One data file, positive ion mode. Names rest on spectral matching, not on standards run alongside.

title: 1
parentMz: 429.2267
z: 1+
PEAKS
179.0333 <100.0> C9H7O4+
189.1643 <34.6> C14H21+
369.2084 <24.2>
135.1168 <22.9> C10H15+
190.1719 <21.4> C14H22+•
121.1003 <19.0> C9H13+
207.0654 <16.1> C11H11O4+
151.0382 <14.4> C8H7O3+
191.1790 <11.8> C14H23+
273.1127 <11.3> C16H17O4+
180.0382 <10.5>
175.1478 <9.8> C13H19+
119.0855 <9.4> C9H11+
109.1016 <9.2> C8H13+
95.0848 <9.1> C7H11+
149.1323 <7.7> C11H17+
93.0694 <7.5> C7H9+
163.1477 <5.9> C12H19+
133.1013 <5.8> C10H13+
107.0850 <5.6> C8H11+
221.0778 <5.5>
247.0980 <5.0>
Level 3: C25H32O6 | [M+H]+ | CC(=O)OC1CCC2(C)C(CCC(C)C23Cc2c(O)cc4c(c2O3)COC4=O)C1(C)C or isomer. Class: Organoheterocyclic compounds / Isocoumarans. Retention 5.1 min.

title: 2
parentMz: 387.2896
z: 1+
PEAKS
135.1163 <100.0> C10H15+
95.0492 <98.0> C6H7O+
107.0858 <71.6> C8H11+
133.1004 <68.4> C10H13+
161.0961 <66.4> C11H13O+
119.0853 <62.4> C9H11+
145.0999 <56.1>
109.1008 <53.7> C8H13+
121.1007 <48.6> C9H13+
95.0860 <48.2> C7H11+
123.1173 <42.9> C9H15+
159.1166 <41.2> C12H15+
105.0697 <40.9> C8H9+
135.0804 <38.4> C9H11O+
175.1477 <34.2> C13H19+
93.0691 <32.8> C7H9+
157.1011 <31.6> C12H13+
147.1161 <30.7> C11H15+
81.0704 <28.2> C6H9+
201.1636 <27.2> C15H21+
109.0636 <26.0> C7H9O+
149.0962 <24.7> C10H13O+
Ion formula C25H39O3+; adduct and structure open. Class: Prenol lipids. Confidence 1.00. Retention 5.5 min.

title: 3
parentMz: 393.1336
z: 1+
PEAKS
393.1342 <100.0> C23H21O6+ precursor
365.1386 <94.3> C22H21O5+ (CO lost)
309.0756 <45.2> C18H13O5+ (C5H8O lost)
366.1425 <22.5>
337.1421 <17.7> C21H21O4+ (C2O2 lost)
323.0922 <14.2> C19H15O5+ (C4H6O lost)
281.0809 <12.6> C17H13O4+
310.0793 <9.6>
337.0701 <8.8> C19H13O6+ (C4H8 lost)
297.0725 <7.0>
255.0636 <6.9> C15H11O4+
295.0991 <6.6>
335.0882 <4.7>
391.2825 <4.3>
351.0796 <3.5>
282.0790 <3.5>
338.0754 <3.2>
351.1204 <3.2>
309.1523 <3.1>
121.1019 <2.9>
Ion formula C23H21O6+; adduct and structure open. Confidence 1.00. Retention 5.4 min.

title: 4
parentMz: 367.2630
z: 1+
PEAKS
145.1014 <100.0> C11H13+
105.0694 <91.4> C8H9+
133.1003 <82.6> C10H13+
107.0853 <80.6> C8H11+
121.1010 <74.4> C9H13+
159.1177 <74.2>
119.0851 <66.9> C9H11+
131.0842 <65.8>
175.1478 <65.7> C13H19+
147.1160 <65.1> C11H15+
135.0803 <54.7> C9H11O+
93.0685 <44.6>
135.1154 <44.4>
157.1005 <44.4> C12H13+
81.0698 <43.0> C6H9+
161.0958 <42.5> C11H13O+
123.1160 <40.4> C9H15+
159.0818 <37.1>
149.0945 <36.2>
143.0833 <34.2>
95.0846 <31.5> C7H11+
161.1324 <29.7> C12H17+
Ion formula C25H35O2+; adduct and structure open. Confidence 0.99. Retention 5.6 min.
Possible structures (probability): CC(C=O)=CC=CC=C(C)C=CC=C(C)C=CC1C(C)=CC(O)CC1(C)C as [M+H]+: 19% | CC(C=O)=CC=CC=C(C)C=CC=C(C)C=CC1(O)C(C)(C)CCCC1(C)O as [M+H-H2O]+: 8% | none of these: 73%

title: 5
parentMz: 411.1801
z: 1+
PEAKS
343.1172 <100.0> C19H19O6+ (C5H8 lost)
287.0557 <18.7> C15H11O6+
344.1218 <17.5>
301.0708 <6.7> C16H13O6+
345.1243 <3.1>
Likely formula C24H26O6 ([M+H]+, ion C24H27O6+). Class: Benzopyrans. Confidence 0.96. Retention 5.8 min.

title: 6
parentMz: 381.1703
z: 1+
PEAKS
311.1645 <100.0> C20H23O3+ (C3H2O2 lost)
312.1684 <23.9>
339.1593 <23.1> C21H23O4+ (C2H2O lost)
381.1702 <15.4> C23H25O5+ precursor
353.1766 <11.9>
269.1516 <11.1>
161.0597 <6.7> C10H9O2+
267.1046 <5.7>
282.1245 <5.4>
283.1689 <5.1> C19H23O2+ (C4H2O3 lost)
338.1570 <4.6>
293.1531 <3.9>
213.0925 <3.8>
340.1617 <3.8>
297.1464 <3.7>
313.1711 <3.4>
354.1812 <3.4>
254.0934 <3.4>
123.1160 <3.4>
281.1173 <3.0>
Likely formula C23H24O5 ([M+H]+, ion C23H25O5+). Confidence 0.92. Retention 5.4 min.
Possible structures for C23H24O5 [M+H]+ (probability): rotiorin, CCC(C)C=C(C)C=CC1=CC2=CC3=C(C(C)=O)C(=O)OC3(C)C(=O)C2=CO1: 35% | CCC(C)C=C(C)C=CC1=CC2=CC(=O)C3(C)OC(=O)C(C(C)=O)=C3C2=CO1: 20% | none of these: 45%

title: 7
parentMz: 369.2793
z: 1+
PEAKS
95.0489 <100.0> C6H7O+
121.1010 <85.1> C9H13+
161.0961 <76.3> C11H13O+
135.1163 <74.1> C10H15+
107.0850 <73.6> C8H11+
119.0858 <65.0> C9H11+
133.1009 <59.0> C10H13+
135.0807 <54.8> C9H11O+
145.1008 <54.0> C11H13+
105.0692 <50.5> C8H9+
173.1336 <47.7>
95.0851 <47.6> C7H11+
109.1017 <44.2> C8H13+
81.0704 <44.1> C6H9+
159.1163 <44.1> C12H15+
93.0699 <39.6> C7H9+
123.1164 <37.7> C9H15+
175.1508 <36.7>
157.1015 <36.3> C12H13+
123.0804 <34.4> C8H11O+
109.0637 <34.3> C7H9O+
147.1169 <31.6> C11H15+
Ion formula C25H37O2+; adduct and structure open. Confidence 0.99. Retention 5.2 min.

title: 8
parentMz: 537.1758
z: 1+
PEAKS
357.0971 <100.0> C19H17O7+
359.1121 <80.0> C19H19O7+
329.1020 <68.6> C18H17O6+
340.3214 <40.7>
358.1025 <25.4>
179.0700 <19.8> C10H11O3+
360.1145 <18.4>
330.1068 <17.2>
283.2633 <14.2>
273.0409 <12.2>
535.1956 <10.2>
123.1156 <9.9> C9H15+
343.0801 <6.2> C18H15O7+
303.0499 <5.5> C15H11O7+
371.1176 <5.4>
291.0504 <5.2> C14H11O7+
341.1021 <5.2> C19H17O6+
102.0919 <4.9>
131.0837 <4.4>
342.0716 <4.4>
274.0405 <4.2>
161.0608 <4.2>
Ion formula C29H29O10+; adduct and structure open. Confidence 0.91. Retention 5.4 min.
Possible structures for C29H28O10 [M+H]+ (probability): CCOc1cc(O)c2c(=O)c(OCC)c(-c3ccc4c(c3)OC(c3ccc(O)c(OC)c3)C(CO)O4)oc2c1: 14% | COc1cc(OC)c2c(=O)c(OCC(=O)c3ccc(OC)c(OC)c3)c(-c3ccc(OC)c(OC)c3)oc2c1: 14% | CCCCOc1cc(O)c2c(=O)c(O)c(-c3ccc4c(c3)OC(c3ccc(O)c(OC)c3)C(CO)O4)oc2c1: 11% | CCCCOc1c(-c2ccc3c(c2)OC(c2ccc(O)c(OC)c2)C(CO)O3)oc2cc(O)cc(O)c2c1=O: 5% | CCCCOc1cc(O)cc2oc(-c3ccc4c(c3)OC(c3ccc(O)c(OC)c3)C(CO)O4)c(O)c(=O)c12: 5% | none of these: 51%

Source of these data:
Organism: Penicillium janczewskii
Instrument: impact HD
Preparation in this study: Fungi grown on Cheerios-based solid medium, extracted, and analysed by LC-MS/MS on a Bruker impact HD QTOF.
Medium: Cheerios-based medium
Material: fungal culture extract
Data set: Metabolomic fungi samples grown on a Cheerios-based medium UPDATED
